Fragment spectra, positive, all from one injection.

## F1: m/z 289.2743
85.101 31 C6H13+
89.060 100
107.070 56 C4H11O3+ (C13H26 lost)
135.080 5
Assignment: Ion C17H37O3+, likely [M+H]+ of C17H36O3; structure open. Elutes at 7.0 min.

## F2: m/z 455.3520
81.070 37 C6H9+
83.086 15 C6H11+
85.102 15 C6H13+
89.060 100
93.070 22 C7H9+
95.086 41 C7H11+
105.070 18 C8H9+
107.086 47 C8H11+
109.101 33 C8H13+
119.086 15 C9H11+
121.101 31
123.117 21 C9H15+
133.086 47
133.101 20 C10H13+
135.117 17 C10H15+
145.101 20 C11H13+
147.117 29 C11H15+
149.133 20 C11H17+
159.118 17 C12H15+
315.233 16 C21H31O2+ (C9H16O lost)
437.345 22
455.357 89 C30H47O3+ precursor
Assignment: Formula only (level 4): C30H46O3, [M+H]+. Elutes at 7.0 min.

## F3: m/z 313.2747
81.070 18 C6H9+
83.086 14 C6H11+
85.101 27 C6H13+
89.060 5
93.070 1 C7H9+
95.086 29 C7H11+
97.101 8 C7H13+
103.075 4 C5H11O2+
107.086 1 C8H11+
109.101 14 C8H13+
111.117 2 C8H15+
117.091 1 C6H13O2+ (C13H24O lost)
121.101 2
123.117 6 C9H15+ (C10H22O3 lost)
137.133 3 C10H17+ (C9H20O3 lost)
239.238 3 C16H31O+ (C3H6O2 lost)
257.248 7 C16H33O2+ (C3H4O lost)
313.274 100 C19H37O3+ precursor
Assignment: Ion formula C19H37O3+; adduct and structure open. Class: Glycerolipids. Elutes at 7.1 min.

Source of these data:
Organism listed for the study: Homo sapiens
Acquired on: Q Exactive
Extract: ethanol
Setting: house
Material: surface swab
Dataset: Homechem LCMS data
Tags: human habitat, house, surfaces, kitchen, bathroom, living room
